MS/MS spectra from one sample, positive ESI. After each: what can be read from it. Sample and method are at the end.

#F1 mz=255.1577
169.086 [100] C9H13O3+ loss of C5H10O
141.091 [33] C8H13O2+ loss of C6H10O2
99.044 [26] C5H7O2+ loss of C9H16O2
123.080 [22]
209.154 [16] C13H21O2+ loss of CH2O2
151.075 [12] C9H11O2+ loss of C5H12O2
95.086 [12] C7H11+ loss of C7H12O4
81.070 [8] C6H9+ loss of C8H14O4
255.158 [8] C14H23O4+ (precursor)
71.049 [8] C4H7O+ loss of C10H16O3
237.148 [7] C14H21O3+ loss of H2O
69.034 [6] C4H5O+ loss of C10H18O3
137.096 [6] C9H13O+ loss of C5H10O3
109.065 [6] C7H9O+ loss of C7H14O3
133.101 [5]
119.085 [5] C9H11+ loss of C5H12O4
93.070 [5] C7H9+ loss of C7H14O4
121.101 [5]
95.049 [5] C6H7O+ loss of C8H16O3
151.112 [5] C10H15O+ loss of C4H8O3
111.080 [5] C7H11O+ loss of C7H12O3
219.139 [5] C14H19O2+ loss of 2 H2O
101.060 [5] C5H9O2+ loss of C9H14O2
107.085 [5] C8H11+ loss of C6H12O4
97.065 [4] C6H9O+ loss of C8H14O3
109.101 [4] C8H13+ loss of C6H10O4
55.055 [4] C4H7+
127.075 [4] C7H11O2+ loss of C7H12O2
83.049 [4] C5H7O+ loss of C9H16O3
232.928 [4]
191.143 [4]
170.089 [4]
85.065 [4]
99.081 [4]
149.096 [3]
125.096 [3]
-> Composition C14H23O4+; not identified further. Confidence 0.98. It comes off at 183 s.

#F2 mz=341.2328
111.080 [100] C7H11O+
125.096 [38]
99.044 [14] C5H7O2+
305.211 [11] C19H29O3+ loss of 2 H2O
107.086 [9] C8H11+
85.065 [8] C5H9O+
95.086 [7] C7H11+
93.070 [7] C7H9+
127.075 [7] C7H11O2+
123.081 [7]
109.065 [7] C7H9O+
121.101 [7]
165.127 [6] C11H17O+ loss of C8H16O4
323.222 [6] C19H31O4+ loss of H2O
95.049 [6] C6H7O+
207.138 [6] C13H19O2+ loss of C6H14O3
97.065 [6] C6H9O+
147.117 [6] C11H15+ loss of C8H18O5
167.107 [5] C10H15O2+ loss of C9H18O3
69.034 [5] C4H5O+
149.096 [5] C10H13O+ loss of C9H20O4
105.070 [5] C8H9+
177.127 [5] C12H17O+ loss of C7H16O4
135.081 [5] C9H11O+
109.101 [5] C8H13+
81.070 [5] C6H9+
305.174 [5]
155.107 [5] C9H15O2+ loss of C10H18O3
193.122 [5] C12H17O2+ loss of C7H16O3
323.184 [5]
139.075 [5] C8H11O2+
223.169 [5] C14H23O2+ loss of C5H10O3
153.091 [4] C9H13O2+ loss of C10H20O3
137.096 [4] C9H13O+
71.049 [4]
163.112 [4]
-> Best ion formula, uncertain: C19H33O5+. Confidence 0.89. It comes off at 177 s.

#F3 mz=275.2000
149.096 [100] C10H13O+ loss of C8H14O
135.080 [71] C9H11O+ loss of C9H16O
147.117 [59] C11H15+ loss of C7H12O2
123.080 [57]
99.044 [53] C5H7O2+ loss of C13H20
275.200 [48] C18H27O2+ (precursor)
133.101 [46]
119.086 [45] C9H11+ loss of C9H16O2
135.117 [44] C10H15+ loss of C8H12O2
109.101 [41] C8H13+ loss of C10H14O2
125.096 [40]
107.086 [35] C8H11+ loss of C10H16O2
232.181 [34] C16H24O+•
95.086 [33] C7H11+ loss of C11H16O2
257.190 [32] C18H25O+ loss of H2O
93.070 [30] C7H9+ loss of C11H18O2
105.070 [29] C8H9+ loss of C10H18O2
81.070 [28] C6H9+ loss of C12H18O2
175.148 [28] C13H19+ loss of C5H8O2
159.117 [27] C12H15+ loss of C6H12O2
109.065 [26] C7H9O+ loss of C11H18O
121.101 [25]
199.148 [24] C15H19+ loss of C3H8O2
171.117 [23] C13H15+ loss of C5H12O2
137.096 [22] C9H13O+ loss of C9H14O
157.102 [21] C12H13+ loss of C6H14O2
217.160 [19] C15H21O+ loss of C3H6O
85.065 [18] C5H9O+ loss of C13H18O
189.127 [17] C13H17O+ loss of C5H10O
83.049 [17] C5H7O+ loss of C13H20O
161.096 [17] C11H13O+ loss of C7H14O
71.050 [16] C4H7O+
173.132 [16] C13H17+ loss of C5H10O2
69.070 [16] C5H9+
145.101 [16] C11H13+ loss of C7H14O2
165.092 [14] C10H13O2+ loss of C8H14
-> Composition C18H27O2+; not identified further. Confidence 1.00. It comes off at 178 s.

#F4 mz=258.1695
95.086 [100] C7H11+ loss of C6H13NO4
181.122 [70] C11H17O2+ loss of C2H7NO2
241.143 [68] C13H21O4+ loss of NH3
121.101 [63]
129.055 [44] C6H9O3+ loss of C7H15NO
223.133 [43] C13H19O3+ loss of H2O + NH3
101.060 [39] C5H9O2+ loss of C8H15NO2
163.112 [35] C11H15O+ loss of C2H9NO3
139.112 [29] C9H15O+ loss of C4H9NO3
183.101 [25] C10H15O3+ loss of C3H9NO
205.122 [25] C13H17O2+ loss of 2 H2O + NH3
165.091 [14] C10H13O2+ loss of C3H11NO2
119.085 [11] C9H11+ loss of C4H13NO4
99.044 [9] C5H7O2+ loss of C8H17NO2
107.049 [9] C7H7O+ loss of C6H17NO3
93.070 [9] C7H9+ loss of C6H15NO4
95.049 [9] C6H7O+ loss of C7H17NO3
145.101 [9] C11H13+ loss of C2H11NO4
123.080 [8]
107.086 [8] C8H11+ loss of C5H13NO4
235.092 [7]
81.070 [7] C6H9+ loss of C7H15NO4
111.080 [7] C7H11O+ loss of C6H13NO3
135.117 [7] C10H15+ loss of C3H9NO4
97.065 [6] C6H9O+ loss of C7H15NO3
147.065 [6] C6H11O4+ loss of C7H13N
55.055 [6] C4H7+
137.096 [5] C9H13O+ loss of C4H11NO3
177.127 [5] C12H17O+ loss of CH7NO3
96.089 [5]
141.091 [5] C8H13O2+ loss of C5H11NO2
242.147 [4]
258.170 [4] C13H24NO4+ (precursor)
125.096 [4]
83.049 [4] C5H7O+ loss of C8H17NO3
159.117 [4]
-> Composition C13H24NO4+; not identified further. Confidence 1.00. It comes off at 176 s.

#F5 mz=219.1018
219.102 [100] C13H15O3+ (precursor)
189.091 [90] C12H13O2+ loss of CH2O
141.091 [66]
113.096 [50]
174.068 [37] C11H10O2+•
201.091 [35] C13H13O2+ loss of H2O
159.080 [29] C11H11O+ loss of C2H4O2
131.086 [27] C10H11+ loss of C3H4O3
123.080 [15]
95.086 [15] C7H11+ loss of C6H4O3
157.065 [15] C11H9O+ loss of C2H6O2
141.070 [13] C11H9+ loss of C2H6O3
129.070 [13] C10H9+ loss of C3H6O3
201.112 [13]
142.094 [11]
81.070 [11] C6H9+ loss of C7H6O3
161.096 [11] C11H13O+ loss of C2H2O2
169.064 [11] C12H9O+ loss of CH6O2
175.076 [10] C11H11O2+ loss of C2H4O
172.952 [10]
186.068 [9] C12H10O2+•
191.106 [9] C12H15O2+ loss of CO
190.094 [7]
159.117 [7]
114.099 [7]
105.070 [6] C8H9+ loss of C5H6O3
158.073 [6]
133.101 [5]
119.085 [5] C9H11+ loss of C4H4O3
145.102 [5] C11H13+ loss of C2H2O3
143.086 [5] C11H11+ loss of C2H4O3
85.028 [5] C4H5O2+ loss of C9H10O
91.054 [5] C7H7+ loss of C6H8O3
83.086 [4] C6H11+ loss of C7H4O3
99.044 [4] C5H7O2+ loss of C8H8O
177.127 [4]
-> Composition C13H15O3+; not identified further. Confidence 0.99. It comes off at 178 s.

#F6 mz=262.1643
227.128 [100] C12H19O4+ loss of H2O + NH3
191.107 [65] C12H15O2+ loss of H9NO3
181.122 [47] C11H17O2+ loss of CH7NO3
163.112 [39] C11H15O+ loss of CH9NO4
175.028 [36]
111.044 [29] C6H7O2+ loss of C6H17NO3
209.117 [19] C12H17O3+ loss of 2 H2O + NH3
193.038 [13]
153.127 [13] C10H17O+ loss of C2H7NO4
109.101 [13] C8H13+ loss of C4H11NO5
198.044 [10]
173.096 [9] C12H13O+ loss of H11NO4
145.101 [7] C11H13+ loss of CH11NO5
67.055 [7] C5H7+ loss of C7H17NO5
135.117 [7] C10H15+ loss of C2H9NO5
111.080 [6] C7H11O+ loss of C5H13NO4
56.965 [6]
217.075 [6]
157.017 [5]
121.101 [5]
199.064 [5]
83.049 [5] C5H7O+ loss of C7H17NO4
147.117 [4] C11H15+ loss of CH9NO5
216.054 [4]
228.131 [4]
149.096 [4] C10H13O+ loss of C2H11NO4
107.085 [3]
192.111 [3]
119.085 [3]
93.070 [3]
81.070 [3]
97.065 [3]
-> C12H24NO5+; most likely C12H20O5 as [M+NH4]+. No structure assigned. Confidence 0.97. It comes off at 181 s.
Chance of each structure for C12H20O5 [M+NH4]+: 4-Oxododecanedioic acid, O=C(O)CCCCCCCC(=O)CCC(=O)O 30%; 6-Oxododecanedioic acid, O=C(O)CCCCCC(=O)CCCCC(=O)O 4%; not listed 66%

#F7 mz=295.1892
295.188 [100] C17H27O4+ (precursor)
127.075 [81] C7H11O2+ loss of C10H16O2
99.044 [67] C5H7O2+ loss of C12H20O2
209.117 [58] C12H17O3+ loss of C5H10O
95.086 [55] C7H11+
153.091 [54] C9H13O2+ loss of C8H14O2
167.107 [54] C10H15O2+ loss of C7H12O2
277.179 [47] C17H25O3+ loss of H2O
109.065 [47] C7H9O+ loss of C10H18O3
125.096 [47]
107.085 [44] C8H11+ loss of C9H16O4
127.112 [40] C8H15O+ loss of C9H12O3
93.070 [40] C7H9+
149.096 [40] C10H13O+ loss of C7H14O3
111.080 [39] C7H11O+ loss of C10H16O3
123.080 [38]
121.101 [38]
83.049 [38] C5H7O+
125.060 [37] C7H9O2+ loss of C10H18O2
85.065 [35] C5H9O+
259.169 [34] C17H23O2+ loss of 2 H2O
99.081 [33] C6H11O+ loss of C11H16O3
81.070 [32] C6H9+
135.080 [31] C9H11O+ loss of C8H16O3
145.101 [30] C11H13+ loss of C6H14O4
71.049 [29] C4H7O+
95.049 [28] C6H7O+
237.149 [28] C14H21O3+ loss of C3H6O
133.101 [28]
109.101 [27] C8H13+ loss of C9H14O4
119.086 [26] C9H11+ loss of C8H16O4
137.096 [25] C9H13O+ loss of C8H14O3
159.117 [25] C12H15+ loss of C5H12O4
131.085 [24] C10H11+ loss of C7H16O4
165.091 [23] C10H13O2+ loss of C7H14O2
151.111 [23] C10H15O+ loss of C7H12O3
-> Composition C17H27O4+; not identified further. Confidence 1.00. It comes off at 185 s.

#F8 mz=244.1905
143.107 [100] C8H15O2+ loss of C5H11NO
209.154 [92] C13H21O2+ loss of H2O + NH3
119.085 [58] C9H11+ loss of C4H15NO3
71.049 [55] C4H7O+ loss of C9H19NO2
133.101 [55]
125.096 [52]
191.143 [49] C13H19O+ loss of 2 H2O + NH3
151.112 [48] C10H15O+ loss of C3H11NO2
191.107 [46]
181.122 [45] C11H17O2+ loss of C2H9NO
173.133 [42] C13H17+ loss of H9NO3
163.112 [38] C11H15O+ loss of C2H11NO2
123.117 [37] C9H15+ loss of C4H11NO3
107.085 [34] C8H11+ loss of C5H15NO3
227.128 [31]
81.070 [28] C6H9+ loss of C7H17NO3
111.044 [27] C6H7O2+ loss of C7H19NO
111.081 [24] C7H11O+ loss of C6H15NO2
109.101 [24] C8H13+ loss of C5H13NO3
121.101 [23]
131.085 [22] C10H11+ loss of C3H15NO3
93.070 [22] C7H9+ loss of C6H17NO3
97.101 [21] C7H13+ loss of C6H13NO3
83.086 [20] C6H11+ loss of C7H15NO3
95.085 [18] C7H11+ loss of C6H15NO3
153.127 [17] C10H17O+ loss of C3H9NO2
135.117 [17] C10H15+ loss of C3H11NO3
207.138 [17]
225.148 [16]
67.055 [16] C5H7+ loss of C8H19NO3
105.070 [15] C8H9+ loss of C5H17NO3
123.081 [15]
84.960 [14]
217.075 [13]
149.133 [13] C11H17+ loss of C2H9NO3
147.116 [12] C11H15+ loss of C2H11NO3
-> C13H26NO3+; most likely C13H22O3 as [M+NH4]+. No structure assigned. Confidence 0.91. It comes off at 180 s.

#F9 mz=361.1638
181.086 [100] C10H13O3+ loss of C10H12O3
189.091 [68] C12H13O2+ loss of C8H12O4
361.162 [52] C20H25O6+ (precursor)
167.070 [49] C9H11O3+ loss of C11H14O3
285.111 [33] C17H17O4+ loss of C3H8O2
99.044 [33] C5H7O2+
59.050 [25] C3H7O+
125.096 [23]
163.075 [23] C10H11O2+ loss of C10H14O4
307.189 [21]
161.060 [21] C10H9O2+
137.060 [19] C8H9O2+
107.049 [19] C7H7O+
151.075 [18] C9H11O2+
121.065 [18] C8H9O+
95.049 [17] C6H7O+
157.065 [17] C11H9O+
109.065 [16] C7H9O+
165.091 [16] C10H13O2+ loss of C10H12O4
107.086 [16] C8H11+
93.070 [16] C7H9+
111.080 [15] C7H11O+
135.080 [14] C9H11O+
283.132 [14] C18H19O3+ loss of C2H6O3
225.091 [14] C15H13O2+ loss of C5H12O4
177.091 [14] C11H13O2+ loss of C9H12O4
257.117 [13] C16H17O3+ loss of C4H8O3
81.070 [13] C6H9+
123.080 [13]
325.200 [13]
131.085 [12] C10H11+
161.096 [12] C11H13O+
283.096 [12] C17H15O4+ loss of C3H10O2
125.060 [12] C7H9O2+
83.049 [12] C5H7O+
315.121 [12] C18H19O5+ loss of C2H6O
-> Composition C20H25O6+; not identified further. Confidence 1.00. It comes off at 179 s.

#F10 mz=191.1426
133.101 [100]
173.132 [47] C13H17+ loss of H2O
131.086 [45] C10H11+ loss of C3H8O
191.143 [40] C13H19O+ (precursor)
145.101 [37] C11H13+ loss of C2H6O
105.070 [31] C8H9+ loss of C5H10O
119.085 [29] C9H11+ loss of C4H8O
107.086 [26] C8H11+ loss of C5H8O
167.977 [22]
149.133 [19] C11H17+ loss of C2H2O
163.112 [19] C11H15O+ loss of C2H4
147.117 [19] C11H15+ loss of C2H4O
93.070 [18] C7H9+ loss of C6H10O
135.081 [17] C9H11O+ loss of C4H8
139.982 [16]
121.101 [16]
149.096 [16] C10H13O+ loss of C3H6
109.065 [15] C7H9O+ loss of C6H10
105.963 [14]
91.054 [11] C7H7+ loss of C6H12O
81.070 [10] C6H9+ loss of C7H10O
116.966 [9]
73.065 [9] C4H9O+ loss of C9H10
159.067 [9]
173.096 [8]
69.070 [7] C5H9+ loss of C8H10O
128.019 [7]
117.070 [7] C9H9+ loss of C4H10O
131.049 [7]
149.012 [7]
95.049 [7] C6H7O+ loss of C7H12
158.109 [6]
158.078 [6]
101.060 [6]
79.055 [6] C6H7+ loss of C7H12O
56.965 [6]
-> Composition C13H19O+; not identified further. May be an in-source fragment. Confidence 1.00. It comes off at 178 s.

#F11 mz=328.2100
59.050 [100] C3H7O+
99.044 [84] C5H7O2+
95.086 [78] C7H11+
107.086 [64] C8H11+
125.096 [57]
109.065 [51] C7H9O+
127.075 [48] C7H11O2+
71.049 [42] C4H7O+
183.102 [41] C10H15O3+ loss of C7H15NO2
181.086 [40] C10H13O3+ loss of C7H17NO2
93.070 [38] C7H9+
123.081 [38]
135.080 [37] C9H11O+ loss of C8H19NO4
95.049 [36] C6H7O+
111.080 [32] C7H11O+
81.070 [31] C6H9+
85.065 [30] C5H9O+
99.081 [29] C6H11O+
143.107 [29] C8H15O2+ loss of C9H15NO3
163.112 [28] C11H15O+ loss of C6H15NO4
153.091 [27] C9H13O2+ loss of C8H17NO3
133.101 [25]
97.065 [24] C6H9O+
83.049 [24] C5H7O+
139.076 [23] C8H11O2+ loss of C9H19NO3
121.101 [23]
165.091 [23] C10H13O2+ loss of C7H17NO3
119.086 [22] C9H11+
127.112 [22] C8H15O+
101.060 [21] C5H9O2+
155.106 [21] C9H15O2+ loss of C8H15NO3
105.070 [21] C8H9+
125.060 [21] C7H9O2+
145.102 [20] C11H13+ loss of C6H17NO5
149.096 [20] C10H13O+ loss of C7H17NO4
293.174 [20] C17H25O4+ loss of H2O + NH3
-> Composition C17H30NO5+; not identified further. Another ion of the same compound would help confirm this. Confidence 0.92. It comes off at 181 s.

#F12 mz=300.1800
265.143 [100] C15H21O4+ loss of H2O + NH3
223.133 [72] C13H19O3+ loss of C2H7NO2
283.153 [50] C15H23O5+ loss of NH3
247.133 [49] C15H19O3+ loss of 2 H2O + NH3
99.044 [48] C5H7O2+
205.122 [34] C13H17O2+ loss of C2H9NO3
101.060 [21] C5H9O2+ loss of C10H17NO3
137.096 [16] C9H13O+ loss of C6H13NO4
111.080 [11] C7H11O+ loss of C8H15NO4
93.070 [10] C7H9+
183.102 [10] C10H15O3+ loss of C5H11NO2
95.085 [10] C7H11+
187.111 [9] C13H15O+ loss of C2H11NO4
97.065 [9] C6H9O+
71.049 [9] C4H7O+
139.075 [8] C8H11O2+ loss of C7H15NO3
81.070 [8] C6H9+
165.091 [8] C10H13O2+ loss of C5H13NO3
229.122 [8] C15H17O2+ loss of H9NO3
95.049 [8] C6H7O+
163.112 [8] C11H15O+ loss of C4H11NO4
133.101 [7]
167.107 [7] C10H15O2+ loss of C5H11NO3
147.081 [7] C10H11O+ loss of C5H15NO4
107.086 [7] C8H11+ loss of C7H15NO5
125.060 [7] C7H9O2+ loss of C8H17NO3
161.096 [7] C11H13O+ loss of C4H13NO4
207.101 [7] C12H15O3+ loss of C3H11NO2
109.065 [7] C7H9O+ loss of C8H17NO4
155.107 [7] C9H15O2+ loss of C6H11NO3
109.101 [7] C8H13+ loss of C7H13NO5
123.081 [7]
149.096 [7] C10H13O+ loss of C5H13NO4
119.086 [6] C9H11+ loss of C6H15NO5
129.055 [6] C6H9O3+ loss of C9H17NO2
89.060 [6] C4H9O2+
-> C15H26NO5+; most likely C15H22O5 as [M+NH4]+. No structure assigned. Confidence 0.96. It comes off at 178 s.

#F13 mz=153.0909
153.091 [100] C9H13O2+ (precursor)
111.080 [86] C7H11O+ loss of C2H2O
95.049 [63] C6H7O+ loss of C3H6O
93.070 [35] C7H9+ loss of C2H4O2
111.044 [33] C6H7O2+ loss of C3H6
107.086 [27] C8H11+ loss of CH2O2
135.080 [24] C9H11O+ loss of H2O
125.060 [19] C7H9O2+ loss of C2H4
109.101 [17] C8H13+ loss of CO2
79.054 [15] C6H7+ loss of C3H6O2
56.965 [15]
96.044 [14]
109.065 [14] C7H9O+ loss of C2H4O
88.023 [10]
81.070 [9] C6H9+ loss of C3H4O2
125.096 [9]
83.049 [8] C5H7O+ loss of C4H6O
111.968 [8]
69.034 [8] C4H5O+ loss of C5H8O
110.030 [7]
91.054 [7] C7H7+ loss of C2H6O2
65.039 [6] C5H5+ loss of C4H8O2
67.055 [6] C5H7+ loss of C4H6O2
129.979 [6]
127.075 [6] C7H11O2+ loss of C2H2
97.028 [6] C5H5O2+ loss of C4H8
97.065 [5] C6H9O+ loss of C3H4O
95.086 [5] C7H11+ loss of C2H2O2
69.070 [5] C5H9+ loss of C4H4O2
135.117 [5]
55.018 [4] C3H3O+ loss of C6H10O
55.055 [4] C4H7+ loss of C5H6O2
94.073 [4]
71.049 [4] C4H7O+ loss of C5H6O
70.942 [4]
107.049 [4] C7H7O+ loss of C2H6O
-> Composition C9H13O2+; not identified further. Confidence 1.00. It comes off at 183 s.

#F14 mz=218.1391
141.091 [100] C8H13O2+ loss of C2H7NO2
113.096 [70] C7H13O+ loss of C3H7NO3
201.112 [22] C10H17O4+ loss of NH3
123.080 [17]
95.086 [16] C7H11+ loss of C3H9NO4
81.070 [8] C6H9+ loss of C4H11NO4
85.029 [5] C4H5O2+ loss of C6H15NO2
99.044 [5] C5H7O2+ loss of C5H13NO2
159.117 [4]
172.953 [3]
105.070 [3]
-> C10H20NO4+; most likely C10H16O4 as [M+NH4]+. No structure assigned. Confidence 0.99. It comes off at 181 s.

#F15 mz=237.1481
237.148 [100] C14H21O3+ (precursor)
139.075 [88] C8H11O2+ loss of C6H10O
219.138 [55] C14H19O2+ loss of H2O
151.075 [54] C9H11O2+ loss of C5H10O
99.080 [29] C6H11O+ loss of C8H10O2
149.096 [28] C10H13O+ loss of C4H8O2
123.080 [23]
71.049 [22] C4H7O+ loss of C10H14O2
95.086 [20] C7H11+ loss of C7H10O3
93.070 [19] C7H9+ loss of C7H12O3
109.065 [18] C7H9O+ loss of C7H12O2
127.112 [18] C8H15O+ loss of C6H6O2
81.070 [16] C6H9+ loss of C8H12O3
121.101 [15]
107.086 [13] C8H11+ loss of C6H10O3
173.133 [13] C13H17+ loss of CH2O2 + H2O
131.086 [13] C10H11+ loss of C4H10O3
133.101 [12]
137.060 [11] C8H9O2+ loss of C6H12O
119.085 [10] C9H11+ loss of C5H10O3
191.142 [10] C13H19O+ loss of CH2O2
109.101 [9] C8H13+ loss of C6H8O3
121.065 [9] C8H9O+ loss of C6H12O2
201.127 [9] C14H17O+ loss of 2 H2O
95.049 [9] C6H7O+ loss of C8H14O2
177.092 [9] C11H13O2+ loss of C3H8O
135.080 [9] C9H11O+ loss of C5H10O2
159.117 [9] C12H15+ loss of C2H6O3
219.105 [9]
191.058 [9]
69.034 [8] C4H5O+ loss of C10H16O2
105.070 [8] C8H9+ loss of C6H12O3
111.080 [8] C7H11O+ loss of C7H10O2
159.080 [8] C11H11O+ loss of C3H10O2
177.127 [8] C12H17O+ loss of C2H4O2
97.065 [7] C6H9O+ loss of C8H12O2
-> Composition C14H21O3+; not identified further. Confidence 1.00. It comes off at 185 s.

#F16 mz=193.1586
107.086 [100] C8H11+ loss of C5H10O
133.101 [88]
105.070 [76] C8H9+ loss of C5H12O
135.117 [73] C10H15+ loss of C3H6O
175.148 [52] C13H19+ loss of H2O
161.060 [43]
133.065 [39]
119.086 [37] C9H11+ loss of C4H10O
147.117 [34] C11H15+ loss of C2H6O
93.070 [33] C7H9+ loss of C6H12O
193.158 [31] C13H21O+ (precursor)
135.080 [27] C9H11O+ loss of C4H10
71.049 [22] C4H7O+ loss of C9H14
135.044 [20]
175.112 [20]
99.044 [19]
95.086 [18] C7H11+ loss of C6H10O
81.070 [17] C6H9+ loss of C7H12O
79.054 [15] C6H7+ loss of C7H14O
91.054 [14] C7H7+ loss of C6H14O
56.965 [13]
150.062 [11]
95.049 [10] C6H7O+ loss of C7H14
147.080 [10]
151.112 [9] C10H15O+ loss of C3H6
171.067 [9]
165.127 [9] C11H17O+ loss of C2H4
109.065 [9] C7H9O+ loss of C6H12
69.070 [8] C5H9+ loss of C8H12O
162.062 [8]
58.066 [8]
109.101 [8] C8H13+ loss of C5H8O
131.085 [8] C10H11+ loss of C3H10O
157.101 [8]
123.080 [8]
55.055 [8] C4H7+ loss of C9H14O
-> Composition C13H21O+; not identified further. Confidence 1.00. It comes off at 176 s.

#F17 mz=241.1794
123.117 [100] C9H15+ loss of C5H10O3
125.096 [83]
99.044 [70] C5H7O2+ loss of C9H18O
83.049 [61] C5H7O+ loss of C9H18O2
57.070 [61] C4H9+ loss of C10H16O3
123.080 [55]
121.101 [47]
223.169 [45] C14H23O2+ loss of H2O
95.086 [42] C7H11+ loss of C7H14O3
165.127 [38] C11H17O+ loss of C3H8O2
223.134 [34]
137.096 [32] C9H13O+ loss of C5H12O2
81.070 [32] C6H9+ loss of C8H16O3
107.086 [29] C8H11+ loss of C6H14O3
141.127 [29] C9H17O+ loss of C5H8O2
139.112 [29] C9H15O+ loss of C5H10O2
99.080 [28] C6H11O+ loss of C8H14O2
163.112 [28] C11H15O+ loss of C3H10O2
205.123 [28]
97.065 [27] C6H9O+ loss of C8H16O2
147.117 [27] C11H15+ loss of C3H10O3
85.065 [27] C5H9O+ loss of C9H16O2
93.070 [26] C7H9+ loss of C7H16O3
71.049 [25] C4H7O+ loss of C10H18O2
145.101 [24] C11H13+ loss of C3H12O3
205.158 [24] C14H21O+ loss of 2 H2O
181.122 [23] C11H17O2+ loss of C3H8O
101.060 [22] C5H9O2+ loss of C9H16O
119.086 [22] C9H11+ loss of C5H14O3
111.080 [21] C7H11O+ loss of C7H14O2
127.075 [20] C7H11O2+ loss of C7H14O
109.101 [19] C8H13+ loss of C6H12O3
159.117 [18] C12H15+ loss of C2H10O3
109.065 [18] C7H9O+ loss of C7H16O2
135.081 [17]
135.117 [17] C10H15+ loss of C4H10O3
-> C14H25O3+; most likely C14H24O3 as [M+H]+. No structure assigned. Confidence 0.76. It comes off at 178 s.

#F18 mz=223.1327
95.049 [100] C6H7O+ loss of C7H12O2
205.122 [84] C13H17O2+ loss of H2O
137.060 [49] C8H9O2+ loss of C5H10O
99.044 [48] C5H7O2+ loss of C8H12O
187.112 [47] C13H15O+ loss of 2 H2O
123.080 [43]
109.065 [40] C7H9O+ loss of C6H10O2
57.070 [29] C4H9+ loss of C9H10O3
165.091 [29] C10H13O2+ loss of C3H6O
163.112 [28] C11H15O+ loss of C2H4O2
135.080 [26] C9H11O+ loss of C4H8O2
71.049 [26] C4H7O+ loss of C9H12O2
95.086 [25] C7H11+ loss of C6H8O3
107.085 [25] C8H11+ loss of C5H8O3
145.101 [23] C11H13+ loss of C2H6O3
93.070 [22] C7H9+ loss of C6H10O3
137.096 [21] C9H13O+ loss of C4H6O2
223.133 [21] C13H19O3+ (precursor)
125.096 [21]
119.086 [20] C9H11+ loss of C4H8O3
113.964 [20]
121.101 [19]
165.128 [19] C11H17O+ loss of C2H2O2
147.117 [19] C11H15+ loss of C2H4O3
181.122 [18] C11H17O2+ loss of C2H2O
121.065 [18] C8H9O+ loss of C5H10O2
135.117 [17] C10H15+ loss of C3H4O3
111.080 [17] C7H11O+ loss of C6H8O2
81.070 [17] C6H9+ loss of C7H10O3
85.065 [16] C5H9O+ loss of C8H10O2
159.117 [16] C12H15+ loss of CH2O2 + H2O
69.034 [15] C4H5O+ loss of C9H14O2
123.117 [15] C9H15+ loss of C4H4O3
176.980 [14]
159.969 [14]
199.996 [14]
-> Composition C13H19O3+; not identified further. Confidence 1.00. It comes off at 182 s.

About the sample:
Sample origin: Homo sapiens
MS platform: Q Exactive
Sample metadata: method: C18 positive ESI, Q Exactive; clinical group: healthy; material: anal region; extract: ethanol-water (9:1)
Project: Amerindians UrbanizationGradient
